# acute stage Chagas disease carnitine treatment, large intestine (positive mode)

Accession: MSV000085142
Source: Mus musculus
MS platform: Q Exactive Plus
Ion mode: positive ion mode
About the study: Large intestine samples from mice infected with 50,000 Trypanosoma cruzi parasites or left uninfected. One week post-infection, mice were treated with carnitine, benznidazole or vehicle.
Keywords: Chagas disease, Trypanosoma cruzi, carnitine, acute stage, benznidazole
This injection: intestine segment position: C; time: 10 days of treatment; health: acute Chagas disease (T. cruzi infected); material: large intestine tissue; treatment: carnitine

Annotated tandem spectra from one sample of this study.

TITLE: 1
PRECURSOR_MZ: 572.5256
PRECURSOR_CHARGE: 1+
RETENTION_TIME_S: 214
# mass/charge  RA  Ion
55.0549  145  C4H7+
60.0451  999  C2H6NO+
67.0548  142  C5H7+
86.0605  161  C4H8NO+
264.2679  362
282.2786  596  C18H36NO+
300.2893  154  C18H38NO2+
536.5031  140  C34H66NO3+ (loss of 2 H2O)
554.5134  702  C34H68NO4+ (loss of H2O)
555.5170  248
Result: Ion C34H70NO5+, likely [M+H]+ of C34H69NO5; structure open. Likely class: Sphingolipids.

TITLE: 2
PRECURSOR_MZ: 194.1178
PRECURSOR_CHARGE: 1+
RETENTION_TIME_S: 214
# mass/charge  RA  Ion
58.0658  280  C3H8N+ (loss of C8H8O2)
67.0547  90  C5H7+ (loss of C6H9NO2)
81.0701  91  C6H9+ (loss of C5H7NO2)
93.0700  91  C7H9+ (loss of C4H7NO2)
95.0860  108  C7H11+ (loss of C4H5NO2)
107.0493  193  C7H7O+ (loss of C4H9NO)
135.0441  983  C8H7O2+ (loss of C3H9N)
136.0473  57
136.0867  57
194.1173  999  precursor
Result: The ion is C11H16NO2+.
Candidates for C11H16NO2 [M]+, with the chance of each: (4-carboxyphenyl)methyl-trimethylazanium, C[N+](C)(C)Cc1ccc(C(=O)O)cc1 (0.36); none of these (0.64)

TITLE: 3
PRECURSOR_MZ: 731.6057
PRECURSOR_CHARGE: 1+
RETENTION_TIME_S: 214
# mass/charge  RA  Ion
60.0815  58  C3H10N+
86.0968  290  C5H12N+
124.9999  207  C2H6O4P+
184.0732  999  C5H15NO4P+
185.0768  45
339.2887  86  C21H39O3+
Result: SM 36:1;O2, C41H83N2O6P, [M+H]+; sphingomyelin by its class-specific fragments. Sum composition; the individual chains are not resolved.

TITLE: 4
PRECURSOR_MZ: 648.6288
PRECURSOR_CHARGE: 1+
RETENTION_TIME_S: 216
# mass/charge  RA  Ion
67.0548  66  C5H7+
81.0704  71  C6H9+
82.0656  204  C5H8N+
95.0859  63  C7H11+
252.2685  81  C17H34N+
262.2523  138
264.2680  999  C18H34N+
265.2717  148
282.2788  99  C18H36NO+
630.6177  99  C42H80NO2+ (loss of H2O)
Result: ceramide; Cer 18:1;O2/24:1; C42H81NO3; [M+H]+. Double-bond positions are not determined.

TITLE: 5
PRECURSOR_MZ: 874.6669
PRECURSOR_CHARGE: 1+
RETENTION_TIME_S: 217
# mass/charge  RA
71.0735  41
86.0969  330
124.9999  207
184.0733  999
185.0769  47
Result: No annotation.

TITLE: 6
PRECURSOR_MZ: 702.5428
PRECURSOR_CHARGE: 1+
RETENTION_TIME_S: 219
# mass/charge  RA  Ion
55.0549  43  C4H7+
60.0815  60  C3H10N+
69.0704  59  C5H9+
81.0704  52  C6H9+
86.0968  258  C5H12N+
95.0858  47  C7H11+
124.9998  185  C2H6O4P+
184.0732  999  C5H15NO4P+
339.2887  194  C21H39O3+
364.2606  67  C18H39NO4P+
Result: The ion is C39H77NO7P+. Likely class: Glycerophospholipids.

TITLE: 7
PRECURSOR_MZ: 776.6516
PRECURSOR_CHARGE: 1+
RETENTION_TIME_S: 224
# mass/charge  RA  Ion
60.0815  57  C3H10N+
67.0549  55  C5H7+
79.0547  42  C6H7+
81.0703  42  C6H9+
86.0968  281  C5H12N+
91.0546  51  C7H7+
124.9999  193  C2H6O4P+
184.0732  999  C5H15NO4P+
185.0768  68
385.2732  99
Result: Lipid: PC O-36:0 (C44H90NO7P, [M+H]+).

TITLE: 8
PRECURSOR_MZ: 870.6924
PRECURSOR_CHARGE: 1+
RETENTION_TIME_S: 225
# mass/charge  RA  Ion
86.0968  316  C5H12N+
124.9998  215  C2H6O4P+
184.0732  999  C5H15NO4P+
185.0767  65
Result: Ion C50H97NO8P+, likely [M+H]+ of C50H96NO8P; structure open. Likely class: Glycerophospholipids.

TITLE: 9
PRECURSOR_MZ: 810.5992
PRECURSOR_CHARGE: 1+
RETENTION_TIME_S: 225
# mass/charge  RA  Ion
60.0814  64  C3H10N+
71.0735  42
86.0968  361  C5H12N+
124.9998  217  C2H6O4P+
146.9816  78
184.0732  999  C5H15NO4P+
Result: Ion C46H85NO8P+, likely [M+H]+ of C46H84NO8P; structure open. Likely class: Glycerophospholipids.

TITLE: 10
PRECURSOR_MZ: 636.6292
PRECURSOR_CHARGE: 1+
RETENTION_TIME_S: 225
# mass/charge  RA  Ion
57.0706  317  C4H9+
67.0548  212  C5H7+
69.0705  221  C5H9+
71.0861  188  C5H11+
81.0704  199  C6H9+
82.0655  275  C5H8N+
93.0703  159  C7H9+
184.0733  184
264.2679  999
265.2716  186
Result: ceramide; Cer 18:1;O2/23:0; C41H81NO3; [M+H]+.

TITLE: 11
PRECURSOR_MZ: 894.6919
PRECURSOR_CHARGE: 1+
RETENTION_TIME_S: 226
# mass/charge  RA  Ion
71.0735  42
86.0968  320  C5H12N+
124.9998  217  C2H6O4P+
184.0732  999  C5H15NO4P+
185.0768  69
Result: Ion C52H97NO8P+, likely [M+H]+ of C52H96NO8P; structure open. Likely class: Glycerophospholipids.

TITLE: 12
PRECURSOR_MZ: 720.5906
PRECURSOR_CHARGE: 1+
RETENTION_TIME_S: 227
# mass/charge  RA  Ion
60.0814  63  C3H10N+
86.0968  276  C5H12N+
124.9998  194  C2H6O4P+
184.0732  999  C5H15NO4P+
185.0767  58
Result: ether phosphatidylcholine; PC O-32:0; C40H82NO7P; [M+H]+.

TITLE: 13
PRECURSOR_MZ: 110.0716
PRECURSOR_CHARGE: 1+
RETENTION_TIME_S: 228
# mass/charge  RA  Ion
68.0501  99  C4H6N+ (loss of CH2N2)
69.0453  156  C3H5N2+ (loss of C2H3N)
70.0657  56  C4H8N+ (loss of CN2)
83.0608  47  C4H7N2+ (loss of HCN)
87.0043  38
88.0046  132
89.0023  31
93.0453  28  C5H5N2+ (loss of NH3)
97.0098  32
110.0714  999  precursor
Result: The ion is C5H8N3+.

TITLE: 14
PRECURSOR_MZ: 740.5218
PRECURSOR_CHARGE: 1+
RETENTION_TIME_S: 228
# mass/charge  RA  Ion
57.0706  289  C4H9+
67.0548  250  C5H7+
81.0703  212  C6H9+
86.0968  451  C5H12N+
91.0546  210  C7H7+
95.0858  224  C7H11+
124.9998  193  C2H6O4P+
184.0732  999  C5H15NO4P+
313.2728  217
599.5021  390  C39H67O4+ (loss of C2H8NO4P)
Result: The ion is C41H75NO8P+.

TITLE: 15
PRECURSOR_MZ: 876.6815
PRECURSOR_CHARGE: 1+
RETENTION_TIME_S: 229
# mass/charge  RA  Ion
71.0735  41
86.0968  331  C5H12N+
124.9998  203  C2H6O4P+
184.0732  999  C5H15NO4P+
185.0766  44
Result: Lipid PC O-44:6 (C52H94NO7P, [M+H]+); chains and positions are not fixed.

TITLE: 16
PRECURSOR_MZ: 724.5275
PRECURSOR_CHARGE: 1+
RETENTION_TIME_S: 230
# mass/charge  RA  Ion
67.0548  500  C5H7+
79.0547  410  C6H7+
81.0704  441  C6H9+
86.0968  266  C5H12N+
91.0546  457  C7H7+
93.0702  333  C7H9+
95.0858  357  C7H11+
105.0700  264  C8H9+
361.2730  999  C23H37O3+
364.2601  443  C22H36O4+•
Result: The ion is C41H75NO7P+. Likely class: Glycerophospholipids.

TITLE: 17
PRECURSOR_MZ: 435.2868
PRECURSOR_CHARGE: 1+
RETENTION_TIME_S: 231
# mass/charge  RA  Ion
67.0549  60  C5H7+
69.0705  77  C5H9+
81.0704  83  C6H9+
83.0859  75  C6H11+
95.0858  102  C7H11+
97.1015  57  C7H13+
109.1012  64  C8H13+
113.0000  999  CH6O4P+
169.0258  521  C4H10O5P+
187.0366  82  C4H12O6P+
Result: Ion C22H44O6P+, likely [M+H]+ of C22H43O6P; structure open.
Candidates for C22H43O6P [M+H]+, with the chance of each: CCCCCCCCC=CCCCCCCC=COCC(O)COP(=O)(O)OC (in silico) (0.15); none of these (0.85)

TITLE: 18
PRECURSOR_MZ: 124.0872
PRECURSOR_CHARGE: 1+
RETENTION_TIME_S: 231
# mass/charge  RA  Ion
80.0499  59  C5H6N+ (loss of CH4N2)
81.0451  27  C4H5N2+ (loss of C2H5N)
82.0529  30
83.0608  104  C4H7N2+ (loss of C2H3N)
84.0448  28
84.0560  22  C3H6N3+ (loss of C3H4)
96.0446  30
107.0606  39  C6H7N2+ (loss of NH3)
122.0713  43
124.0869  999  precursor
Result: The ion is C6H10N3+. Likely class: Diazines.

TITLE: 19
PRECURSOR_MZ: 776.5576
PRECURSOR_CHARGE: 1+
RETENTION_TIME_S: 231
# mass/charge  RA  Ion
60.0814  57  C3H10N+
67.0548  55  C5H7+
79.0547  47  C6H7+
81.0704  46  C6H9+
86.0968  282  C5H12N+
91.0546  56  C7H7+
124.9998  198  C2H6O4P+
184.0732  999  C5H15NO4P+
185.0767  62
385.2729  81  C18H42O6P+
Result: The ion is C45H79NO7P+. Likely class: Glycerophospholipids.

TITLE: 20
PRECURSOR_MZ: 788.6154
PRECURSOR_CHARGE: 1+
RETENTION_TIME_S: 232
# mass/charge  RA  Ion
60.0815  62  C3H10N+
86.0968  298  C5H12N+
124.9998  207  C2H6O4P+
184.0732  999  C5H15NO4P+
185.0767  59
Result: Fragments are those of a phosphatidylcholine. Mass fits PC 36:1, C44H86NO8P, as [M+H]+.

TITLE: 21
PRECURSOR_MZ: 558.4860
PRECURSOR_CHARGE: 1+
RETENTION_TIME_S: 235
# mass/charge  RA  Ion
57.0704  59  C4H9+
60.0450  163  C2H6NO+
67.0547  68  C5H7+
81.0703  63  C6H9+
95.0858  64  C7H11+
264.2682  59  C18H34N+
538.5205  66
539.5234  70
556.5417  54
558.4846  999  precursor
Result: Lipid Cer 34:2;O2 (C34H65NO3, [M+Na]+); chains and positions are not fixed. This ion alone may not settle the call.

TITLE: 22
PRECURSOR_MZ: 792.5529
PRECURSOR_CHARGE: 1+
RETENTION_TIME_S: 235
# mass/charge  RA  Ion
57.0706  50  C4H9+
60.0814  67  C3H10N+
67.0548  49  C5H7+
71.0735  47
86.0968  360  C5H12N+
124.9998  242  C2H6O4P+
184.0732  999  C5H15NO4P+
185.0767  122
186.0779  49
651.5333  63
Result: The ion is C45H79NO8P+. Likely class: Glycerophospholipids.

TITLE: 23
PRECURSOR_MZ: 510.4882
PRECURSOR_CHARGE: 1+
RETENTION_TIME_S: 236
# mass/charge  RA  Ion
57.0704  104  C4H9+
67.0547  86  C5H7+
72.0448  95  C3H6NO+
81.0703  100  C6H9+
82.0656  191  C5H8N+
85.0286  108  C4H5O2+
264.2679  999
265.2704  150
282.2778  98
492.4772  97  C32H62NO2+ (loss of H2O)
Result: Cer 18:1;O2/14:0, C32H63NO3, [M+H]+; ceramide by its class-specific fragments.

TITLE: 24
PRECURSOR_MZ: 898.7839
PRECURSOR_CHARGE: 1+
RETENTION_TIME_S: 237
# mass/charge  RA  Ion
67.0548  443  C5H7+
69.0704  197  C5H9+
79.0547  181  C6H7+
81.0703  471  C6H9+
86.0968  491  C5H12N+
95.0859  373  C7H11+
124.9998  187
184.0732  999  C9H12O4+•
599.5024  270  C39H67O4+
601.5172  388
Result: Level 4: C57H104NO6+.

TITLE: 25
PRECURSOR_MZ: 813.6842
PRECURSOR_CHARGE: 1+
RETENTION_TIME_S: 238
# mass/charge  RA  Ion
60.0814  59  C3H10N+
86.0968  281  C5H12N+
124.9998  196  C2H6O4P+
184.0732  999  C5H15NO4P+
185.0766  47
Result: sphingomyelin; SM 42:2;O2; C47H93N2O6P; [M+H]+.

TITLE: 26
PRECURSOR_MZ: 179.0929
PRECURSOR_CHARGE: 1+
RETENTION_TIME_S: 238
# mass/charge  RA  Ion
88.0219  147
91.0547  244
95.0607  167  C5H7N2+ (loss of C3H4N2O)
116.9719  293
119.0493  239
136.0872  216  C7H10N3+ (loss of HNCO)
137.0821  999  C6H9N4+ (loss of C2H2O)
139.9880  168
160.0755  267  C8H8N4+•
179.0925  412  precursor
Result: The ion is C8H11N4O+.
Candidates for C8H10N4O [M+H]+, with the chance of each: 5-methyl-3-[(4-methylpyrazol-1-yl)methyl]-1,2,4-oxadiazole, Cc1cnn(Cc2noc(C)n2)c1 (0.07); 5-methyl-3-[(5-methylpyrazol-1-yl)methyl]-1,2,4-oxadiazole, Cc1nc(Cn2nccc2C)no1 (0.05); none of these (0.88)

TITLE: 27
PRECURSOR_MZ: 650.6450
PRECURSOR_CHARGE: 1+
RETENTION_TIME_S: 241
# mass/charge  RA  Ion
67.0548  63  C5H7+
79.0547  59  C6H7+
81.0703  60  C6H9+
82.0656  206  C5H8N+
95.0859  64  C7H11+
252.2681  76  C17H34N+
264.2681  999  C18H34N+
265.2717  202
282.2784  106
632.6327  62  C42H82NO2+ (loss of H2O)
Result: Cer 18:1;O2/24:0, C42H83NO3, [M+H]+; ceramide by its class-specific fragments. Double-bond positions are not determined.

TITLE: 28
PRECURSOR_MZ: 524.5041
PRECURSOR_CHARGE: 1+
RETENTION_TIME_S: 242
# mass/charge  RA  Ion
57.0706  257  C4H9+
60.0451  243  C2H6NO+
82.0655  235  C5H8N+
86.0969  312
88.0396  229  C3H6NO2+
104.1073  556
184.0733  690
250.2523  999
264.2684  427  C18H34N+
341.3042  326
Result: ceramide; Cer 33:1;O2; C33H65NO3; [M+H]+. Sum composition; the individual chains are not resolved.

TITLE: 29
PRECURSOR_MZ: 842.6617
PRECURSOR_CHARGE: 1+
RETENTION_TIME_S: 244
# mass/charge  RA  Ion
60.0814  51  C3H10N+
86.0968  294  C5H12N+
124.9998  199  C2H6O4P+
184.0732  999  C5H15NO4P+
185.0767  54
Result: Level 3: PC 40:2 | C48H92NO8P | [M+H]+. Sum composition; the individual chains are not resolved.

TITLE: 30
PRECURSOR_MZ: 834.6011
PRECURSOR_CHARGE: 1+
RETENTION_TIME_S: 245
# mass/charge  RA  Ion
60.0815  63  C3H10N+
71.0735  55
86.0968  387  C5H12N+
124.9998  216  C2H6O4P+
146.9816  69
184.0732  999  C5H15NO4P+
185.0768  57
Result: Lipid PC 40:6 (C48H84NO8P, [M+H]+); chains and positions are not fixed.

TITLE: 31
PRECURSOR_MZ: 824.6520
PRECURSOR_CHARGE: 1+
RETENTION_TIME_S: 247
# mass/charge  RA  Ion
60.0815  56  C3H10N+
86.0969  329  C5H12N+
124.9999  212  C2H6O4P+
184.0733  999  C5H15NO4P+
185.0768  46
Result: Ion C48H91NO7P+, likely [M+H]+ of C48H90NO7P; structure open. Likely class: Glycerophospholipids.

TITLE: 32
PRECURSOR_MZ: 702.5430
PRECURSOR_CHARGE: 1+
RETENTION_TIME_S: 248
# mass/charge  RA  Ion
55.0550  61  C4H7+
67.0548  70  C5H7+
69.0705  87  C5H9+
81.0704  69  C6H9+
86.0969  276  C5H12N+
95.0859  65  C7H11+
124.9999  205  C2H6O4P+
184.0733  999  C5H15NO4P+
339.2888  251  C21H39O3+
364.2604  74  C18H39NO4P+
Result: The ion is C39H77NO7P+. Likely class: Glycerophospholipids.

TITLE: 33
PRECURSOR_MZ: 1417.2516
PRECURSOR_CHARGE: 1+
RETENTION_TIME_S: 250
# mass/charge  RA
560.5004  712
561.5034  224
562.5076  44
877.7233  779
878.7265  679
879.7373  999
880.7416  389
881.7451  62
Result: Not annotated.

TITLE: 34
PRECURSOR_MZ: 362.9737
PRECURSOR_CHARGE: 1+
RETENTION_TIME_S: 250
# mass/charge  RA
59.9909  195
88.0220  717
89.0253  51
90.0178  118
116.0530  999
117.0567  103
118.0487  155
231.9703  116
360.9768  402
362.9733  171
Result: No confident match or formula.

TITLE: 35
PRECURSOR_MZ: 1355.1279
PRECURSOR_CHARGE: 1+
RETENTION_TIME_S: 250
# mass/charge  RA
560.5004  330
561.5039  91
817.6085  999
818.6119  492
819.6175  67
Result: No confident match or formula.

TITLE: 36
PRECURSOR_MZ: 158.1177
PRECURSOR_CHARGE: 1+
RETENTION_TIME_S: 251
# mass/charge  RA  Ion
56.0502  394  C3H6N+ (loss of C5H10O2)
62.9298  559
69.0704  299  C5H9+ (loss of C3H7NO2)
86.0968  658  C5H12N+ (loss of C3H4O2)
90.9770  381
102.0554  256  C4H8NO2+ (loss of C4H8)
112.1123  999  C7H14N+ (loss of CH2O2)
121.9663  482
135.9818  974
158.1172  267  precursor
Result: Ion C8H16NO2+, likely [M+H]+ of C8H15NO2; structure open.

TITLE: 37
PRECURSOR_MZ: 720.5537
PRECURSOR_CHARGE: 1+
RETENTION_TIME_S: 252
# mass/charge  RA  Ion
60.0814  52  C3H10N+
86.0968  261  C5H12N+
124.9999  193  C2H6O4P+
184.0732  999  C5H15NO4P+
185.0767  59
Result: Lipid: PC 31:0 (C39H78NO8P, [M+H]+). Only the total of carbons and double bonds is known.

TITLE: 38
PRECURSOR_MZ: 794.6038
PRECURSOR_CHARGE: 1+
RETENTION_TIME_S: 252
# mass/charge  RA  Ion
60.0814  58  C3H10N+
71.0735  44
86.0968  324  C5H12N+
124.9999  207  C2H6O4P+
184.0732  999  C5H15NO4P+
185.0767  56
Result: Lipid PC O-38:5 (C46H84NO7P, [M+H]+); chains and positions are not fixed.
